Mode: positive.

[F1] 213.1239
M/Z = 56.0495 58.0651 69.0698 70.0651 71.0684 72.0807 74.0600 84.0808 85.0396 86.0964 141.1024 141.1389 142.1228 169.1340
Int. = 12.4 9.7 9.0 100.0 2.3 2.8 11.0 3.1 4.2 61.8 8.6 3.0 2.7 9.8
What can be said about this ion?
Ion formula C10H17N2O3+; adduct and structure open. Class: Carboxylic acids and derivatives. RT = 2.3 min.
Fragment ions: 169.1340 C9H17N2O+ (CO2 lost); 141.1024 C7H13N2O+ (C3H4O2 lost); 86.0964 C5H12N+; 85.0396 C3H5N2O+; 74.0600 C3H8NO+; 70.0651 C4H8N+; 69.0698 C5H9+; 58.0651 C3H8N+; 56.0495 C3H6N+

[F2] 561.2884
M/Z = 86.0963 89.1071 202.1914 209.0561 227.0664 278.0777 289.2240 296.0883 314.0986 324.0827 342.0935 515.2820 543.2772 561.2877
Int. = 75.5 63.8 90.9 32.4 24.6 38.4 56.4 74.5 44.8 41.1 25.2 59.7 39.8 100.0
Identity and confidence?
Ion C23H41N6O10+, likely [M+H]+ of C23H40N6O10; structure open. RT = 2.2 min.
Fragment ions: 561.2877 precursor; 543.2772 C23H39N6O9+ (H2O lost); 515.2820 C22H39N6O8+ (CH2O2 lost); 342.0935 C13H16N3O8+; 314.0986 C12H16N3O7+; 296.0883 C12H14N3O6+; 289.2240 C13H29N4O3+; 278.0777 C12H12N3O5+; 227.0664 C9H11N2O5+; 209.0561 C9H9N2O4+; 202.1914 C10H24N3O+; 89.1071 C4H13N2+; 86.0963 C5H12N+

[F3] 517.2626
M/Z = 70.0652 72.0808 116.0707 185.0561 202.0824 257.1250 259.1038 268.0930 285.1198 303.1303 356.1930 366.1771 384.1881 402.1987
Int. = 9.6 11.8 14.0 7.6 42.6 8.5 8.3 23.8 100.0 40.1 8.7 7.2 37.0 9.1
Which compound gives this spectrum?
Ion C21H37N6O9+, likely [M+H]+ of C21H36N6O9; structure open. RT = 2.2 min.
Fragment ions: 402.1987 C16H28N5O7+; 384.1881 C16H26N5O6+; 356.1930 C15H26N5O5+; 303.1303 C11H19N4O6+; 285.1198 C11H17N4O5+; 268.0930 C11H14N3O5+; 259.1038 C9H15N4O5+; 257.1250 C10H17N4O4+; 202.0824 C7H12N3O4+; 116.0707 C5H10NO2+; 72.0808 C4H10N+; 70.0652 C4H8N+

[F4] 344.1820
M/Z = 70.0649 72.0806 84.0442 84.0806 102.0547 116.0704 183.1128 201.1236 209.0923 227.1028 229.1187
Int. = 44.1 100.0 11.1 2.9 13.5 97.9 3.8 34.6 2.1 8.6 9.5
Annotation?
Ion C15H26N3O6+, likely [M+H]+ of C15H25N3O6; structure open. RT = 1.8 min.
Fragment ions: 229.1187 C10H17N2O4+; 227.1028 C10H15N2O4+; 201.1236 C9H17N2O3+; 116.0704 C5H10NO2+; 102.0547 C4H8NO2+; 84.0442 C4H6NO+; 72.0806 C4H10N+; 70.0649 C4H8N+
Ranked candidates for C15H25N3O6 [M+H]+: Val-Glu-Pro, CC(C)C(N)C(=O)NC(CCC(=O)O)C(=O)N1CCCC1C(=O)O: 0.38; Glu-Val-Pro, CC(C)C(NC(=O)C(N)CCC(=O)O)C(=O)N1CCCC1C(=O)O: 0.11; something else: 0.51

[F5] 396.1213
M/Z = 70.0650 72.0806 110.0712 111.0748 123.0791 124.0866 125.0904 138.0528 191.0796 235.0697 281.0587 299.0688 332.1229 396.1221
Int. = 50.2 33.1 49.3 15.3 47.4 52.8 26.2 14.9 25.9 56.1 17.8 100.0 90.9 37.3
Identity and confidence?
Ion formula C15H23N3NaO6S+; adduct and structure open. Another ion of the same compound would help confirm this. RT = 1.9 min.
Fragment ions: 396.1221 precursor; 332.1229 C14H19N3NaO5+ (CH4OS lost); 299.0688 C12H15N2O5S+ (C3H8NNaO lost); 281.0587 C12H13N2O4S+; 235.0697 C9H12N2NaO4+; 191.0796 C8H12N2NaO2+; 138.0528 C5H9NNaO2+; 124.0866 C6H10N3+; 123.0791 C6H9N3+•; 110.0712 C5H8N3+; 72.0806 C4H10N+; 70.0650 C4H8N+

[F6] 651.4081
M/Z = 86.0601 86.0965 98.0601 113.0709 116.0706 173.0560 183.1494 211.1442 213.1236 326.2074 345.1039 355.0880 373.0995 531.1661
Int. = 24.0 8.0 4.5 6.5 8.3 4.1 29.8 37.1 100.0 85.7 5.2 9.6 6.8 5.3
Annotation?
Ion formula C32H55N6O8+; adduct and structure open. Class: Polypeptides. RT = 2.1 min.
Fragment ions: 355.0880 C13H15N4O8+; 345.1039 C12H17N4O8+; 326.2074 C16H28N3O4+; 213.1236 C10H17N2O3+; 211.1442 C11H19N2O2+; 183.1494 C10H19N2O+; 173.0560 C6H9N2O4+; 116.0706 C5H10NO2+; 113.0709 C5H9N2O+; 98.0601 C5H8NO+; 86.0965 C5H12N+; 86.0601 C4H8NO+

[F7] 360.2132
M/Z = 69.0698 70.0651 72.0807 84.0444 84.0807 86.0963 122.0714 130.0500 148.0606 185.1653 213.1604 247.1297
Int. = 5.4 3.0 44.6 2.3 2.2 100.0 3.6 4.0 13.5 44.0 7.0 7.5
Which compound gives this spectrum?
Ion C16H30N3O6+, likely [M+H]+ of C16H29N3O6; structure open. RT = 2.0 min.
Fragment ions: 247.1297 C10H19N2O5+; 213.1604 C11H21N2O2+; 185.1653 C10H21N2O+; 148.0606 C5H10NO4+; 86.0963 C5H12N+; 72.0807 C4H10N+; 69.0698 C5H9+
Ranked candidates for C16H29N3O6 [M+H]+: Ile-Val-Glu, CCC(C)C(N)C(=O)NC(C(=O)NC(CCC(=O)O)C(=O)O)C(C)C: 0.48; Leu-Val-Glu, CC(C)CC(N)C(=O)NC(C(=O)NC(CCC(=O)O)C(=O)O)C(C)C: 0.06; Val-Ile-Glu, CCC(C)C(NC(=O)C(N)C(C)C)C(=O)NC(CCC(=O)O)C(=O)O: 0.04; something else: 0.42

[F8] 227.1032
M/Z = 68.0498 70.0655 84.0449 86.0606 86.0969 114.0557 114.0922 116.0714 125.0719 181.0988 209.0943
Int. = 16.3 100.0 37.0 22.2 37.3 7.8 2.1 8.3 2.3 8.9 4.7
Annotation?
Ion formula C10H15N2O4+; adduct and structure open. May be an in-source fragment. RT = 1.9 min.
Fragment ions: 116.0714 C5H10NO2+; 114.0557 C5H8NO2+; 86.0969 C5H12N+; 86.0606 C4H8NO+; 84.0449 C4H6NO+; 70.0655 C4H8N+; 68.0498 C4H6N+

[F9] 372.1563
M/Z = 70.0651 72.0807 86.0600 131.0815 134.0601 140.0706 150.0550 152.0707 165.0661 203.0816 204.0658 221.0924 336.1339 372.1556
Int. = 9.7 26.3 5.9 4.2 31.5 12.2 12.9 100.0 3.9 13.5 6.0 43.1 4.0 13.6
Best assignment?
Ion C19H22N3O5+, likely [M+H]+ of C19H21N3O5; structure open. RT = 2.1 min.
Fragment ions: 372.1556 precursor; 221.0924 C11H13N2O3+; 204.0658 C11H10NO3+; 203.0816 C11H11N2O2+; 152.0707 C8H10NO2+; 150.0550 C8H8NO2+; 140.0706 C7H10NO2+; 134.0601 C8H8NO+; 131.0815 C5H11N2O2+; 86.0600 C4H8NO+; 72.0807 C4H10N+; 70.0651 C4H8N+

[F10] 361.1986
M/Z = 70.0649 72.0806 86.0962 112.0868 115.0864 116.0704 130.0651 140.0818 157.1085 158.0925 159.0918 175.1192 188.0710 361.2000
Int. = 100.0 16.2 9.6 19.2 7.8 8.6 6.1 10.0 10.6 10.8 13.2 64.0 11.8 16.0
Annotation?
Ion C17H25N6O3+, likely [M+H]+ of C17H24N6O3; structure open. RT = 2.1 min.
Fragment ions: 361.2000 precursor; 188.0710 C11H10NO2+; 175.1192 C6H15N4O2+; 159.0918 C10H11N2+; 158.0925 C6H12N3O2+; 157.1085 C6H13N4O+; 140.0818 C6H10N3O+; 130.0651 C9H8N+; 116.0704 C5H10NO2+; 115.0864 C5H11N2O+; 112.0868 C5H10N3+; 86.0962 C5H12N+; 72.0806 C4H10N+; 70.0649 C4H8N+
Ranked candidates for C17H24N6O3 [M+H]+: N=C(N)NCCCC(N)C(=O)NC(Cc1c[nH]c2ccccc12)C(=O)O: 0.19; something else: 0.81

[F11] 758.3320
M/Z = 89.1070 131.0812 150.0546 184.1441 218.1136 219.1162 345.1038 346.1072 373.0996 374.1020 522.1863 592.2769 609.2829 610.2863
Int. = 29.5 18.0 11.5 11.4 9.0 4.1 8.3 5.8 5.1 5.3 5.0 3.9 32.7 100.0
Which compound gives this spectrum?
Level 4: C39H44FN7O8 | [M+H]+. RT = 1.8 min.
Fragment ions: 610.2863 C31H40N5O8+; 373.0996 C22H14FN2O3+; 218.1136 C8H16N3O4+; 184.1441 C9H18N3O+; 150.0546 C8H8NO2+; 131.0812 C5H11N2O2+; 89.1070 C4H13N2+

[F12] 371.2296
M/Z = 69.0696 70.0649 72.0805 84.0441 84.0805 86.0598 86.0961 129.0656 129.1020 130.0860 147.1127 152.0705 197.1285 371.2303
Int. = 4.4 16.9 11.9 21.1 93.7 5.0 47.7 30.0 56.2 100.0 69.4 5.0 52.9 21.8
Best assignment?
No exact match. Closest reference: PyroGlu-Pro-Lys, NCCCCC(NC(=O)C1CCCN1C(=O)C1CCC(=O)N1)C(=O)O ([M+H]+ 355.1976), shifted by +16.0313 (+CH4). So [M+H]+ of C17H30N4O5. The scaffold is a hypothesis. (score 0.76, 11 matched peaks). RT = 2.1 min.
Fragment ions: 371.2303 precursor; 197.1285 C10H17N2O2+; 147.1127 C6H15N2O2+; 130.0860 C6H12NO2+; 129.1020 C6H13N2O+; 86.0961 C5H12N+; 84.0805 C5H10N+; 84.0441 C4H6NO+; 70.0649 C4H8N+

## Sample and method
Sample origin: Burkholderia
MS platform: Orbitrap ID-X
Run details: extract: XAD resin; method: Orbitrap ID-X LC-MS/MS
Title: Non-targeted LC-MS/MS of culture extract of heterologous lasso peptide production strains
